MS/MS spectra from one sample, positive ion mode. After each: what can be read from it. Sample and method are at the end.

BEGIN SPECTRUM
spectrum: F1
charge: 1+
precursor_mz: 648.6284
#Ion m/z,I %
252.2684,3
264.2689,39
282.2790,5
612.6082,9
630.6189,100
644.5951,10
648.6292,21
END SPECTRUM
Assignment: Lipid: Cer 18:1;O2/24:1 (C42H81NO3, [M+H]+). tR 8.5 min.
Peak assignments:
- 648.6292 = C42H82NO3+ (precursor)
- 630.6189 = C42H80NO2+
- 612.6082 = C42H78NO+
- 282.2790 = C18H36NO+
- 264.2689 = C18H34N+

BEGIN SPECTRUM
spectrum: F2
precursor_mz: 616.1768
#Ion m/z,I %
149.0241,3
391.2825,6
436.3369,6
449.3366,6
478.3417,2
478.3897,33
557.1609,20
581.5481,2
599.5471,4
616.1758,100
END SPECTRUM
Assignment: No confident match or formula. tR 8.7 min.

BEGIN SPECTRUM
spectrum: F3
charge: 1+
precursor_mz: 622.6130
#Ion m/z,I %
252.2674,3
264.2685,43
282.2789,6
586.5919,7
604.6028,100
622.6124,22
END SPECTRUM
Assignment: Level 3: Cer 18:1;O2/22:0 | C40H79NO3 | [M+H]+. tR 8.5 min.
Peak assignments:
- 622.6124 = C40H80NO3+ (precursor)
- 604.6028 = C40H78NO2+
- 586.5919 = C40H76NO+
- 282.2789 = C18H36NO+
- 264.2685 = C18H34N+

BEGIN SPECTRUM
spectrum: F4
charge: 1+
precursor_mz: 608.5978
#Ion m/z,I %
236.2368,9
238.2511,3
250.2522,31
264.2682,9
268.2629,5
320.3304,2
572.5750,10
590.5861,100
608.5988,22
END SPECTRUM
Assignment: C39H78NO3+; most likely C39H77NO3 as [M+H]+. No structure assigned. tR 8.3 min.
Peak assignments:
- 608.5988 = C39H78NO3+ (precursor)
- 590.5861 = C39H76NO2+
- 572.5750 = C39H74NO+
- 268.2629 = C17H34NO+
- 264.2682 = C18H34N+
- 250.2522 = C17H32N+
- 236.2368 = C16H30N+

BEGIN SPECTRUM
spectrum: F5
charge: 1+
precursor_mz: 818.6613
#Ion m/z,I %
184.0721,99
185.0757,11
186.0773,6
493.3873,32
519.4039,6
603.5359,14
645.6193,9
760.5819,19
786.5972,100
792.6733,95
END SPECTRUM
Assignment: Fragments are those of a phosphatidylcholine. Mass fits PC 38:0, C46H92NO8P, as [M+H]+. tR 8.6 min.
Peak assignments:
- 760.5819 = C42H83NO8P+
- 645.6193 = C43H81O3+
- 184.0721 = C5H15NO4P+

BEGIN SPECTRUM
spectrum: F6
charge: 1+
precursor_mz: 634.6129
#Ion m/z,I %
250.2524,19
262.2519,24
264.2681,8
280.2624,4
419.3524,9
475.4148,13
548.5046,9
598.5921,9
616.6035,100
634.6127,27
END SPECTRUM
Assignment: C41H80NO3+; most likely C41H79NO3 as [M+H]+. No structure assigned. tR 8.4 min.
Peak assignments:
- 634.6127 = C41H80NO3+ (precursor)
- 616.6035 = C41H78NO2+
- 598.5921 = C41H76NO+
- 548.5046 = C35H66NO3+
- 264.2681 = C18H34N+
- 262.2519 = C18H32N+
- 250.2524 = C17H32N+

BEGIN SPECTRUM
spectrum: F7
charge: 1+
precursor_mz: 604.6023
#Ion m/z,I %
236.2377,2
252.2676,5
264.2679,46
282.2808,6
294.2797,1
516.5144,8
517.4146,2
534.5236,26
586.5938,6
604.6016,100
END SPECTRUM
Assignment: Ion formula C40H78NO2+; adduct and structure open. tR 8.6 min.
Peak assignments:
- 604.6016 = C40H78NO2+ (precursor)
- 586.5938 = C40H76NO+
- 534.5236 = C35H68NO2+
- 516.5144 = C35H66NO+
- 282.2808 = C18H36NO+
- 264.2679 = C18H34N+
- 252.2676 = C17H34N+
- 236.2377 = C16H30N+

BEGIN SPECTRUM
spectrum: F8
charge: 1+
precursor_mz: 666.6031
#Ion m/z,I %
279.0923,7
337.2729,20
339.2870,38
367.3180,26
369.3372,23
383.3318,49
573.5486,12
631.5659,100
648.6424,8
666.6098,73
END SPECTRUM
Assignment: [M+NH4]+ of DG 38:2, C41H76O5 (rule-based lipid annotation). Sum composition; the individual chains are not resolved. tR 8.6 min.
Peak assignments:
- 666.6098 = C41H80NO5+ (precursor)
- 631.5659 = C41H75O4+
- 369.3372 = C23H45O3+
- 367.3180 = C23H43O3+
- 339.2870 = C21H39O3+
- 337.2729 = C21H37O3+

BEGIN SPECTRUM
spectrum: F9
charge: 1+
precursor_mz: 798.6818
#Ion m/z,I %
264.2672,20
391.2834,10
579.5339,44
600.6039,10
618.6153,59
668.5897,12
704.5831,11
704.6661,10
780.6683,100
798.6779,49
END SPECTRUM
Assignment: C47H92NO8+; most likely C47H91NO8 as [M+H]+. No structure assigned. tR 8.2 min.
Peak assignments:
- 798.6779 = C47H92NO8+ (precursor)
- 780.6683 = C47H90NO7+
- 618.6153 = C41H80NO2+
- 600.6039 = C41H78NO+
- 579.5339 = C37H71O4+
- 391.2834 = C24H39O4+
- 264.2672 = C18H34N+

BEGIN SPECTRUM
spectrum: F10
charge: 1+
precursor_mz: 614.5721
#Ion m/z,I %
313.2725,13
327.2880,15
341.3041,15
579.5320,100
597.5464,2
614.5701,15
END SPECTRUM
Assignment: Best ion formula, uncertain: C37H76NO5+. tR 8.5 min.
Peak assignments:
- 614.5701 = C37H76NO5+ (precursor)
- 579.5320 = C37H71O4+
- 341.3041 = C21H41O3+
- 327.2880 = C20H39O3+
- 313.2725 = C19H37O3+

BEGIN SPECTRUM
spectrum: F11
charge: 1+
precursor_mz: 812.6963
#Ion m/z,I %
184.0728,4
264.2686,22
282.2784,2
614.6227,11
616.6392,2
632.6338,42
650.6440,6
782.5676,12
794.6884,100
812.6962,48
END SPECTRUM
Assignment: C48H94NO8+; most likely C48H93NO8 as [M+H]+. No structure assigned. tR 8.4 min.
Peak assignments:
- 812.6962 = C48H94NO8+ (precursor)
- 794.6884 = C48H92NO7+
- 650.6440 = C42H84NO3+
- 632.6338 = C42H82NO2+
- 614.6227 = C42H80NO+
- 264.2686 = C18H34N+

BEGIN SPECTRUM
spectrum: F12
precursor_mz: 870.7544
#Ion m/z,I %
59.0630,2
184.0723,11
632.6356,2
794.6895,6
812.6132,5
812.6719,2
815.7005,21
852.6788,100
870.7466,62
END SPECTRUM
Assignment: No confident match or formula. tR 8.5 min.

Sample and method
Organism: Mus musculus
Treatment: maternal Mediterranean high-fat diet, no BPA
Material: plasma
Time: 10 months
Data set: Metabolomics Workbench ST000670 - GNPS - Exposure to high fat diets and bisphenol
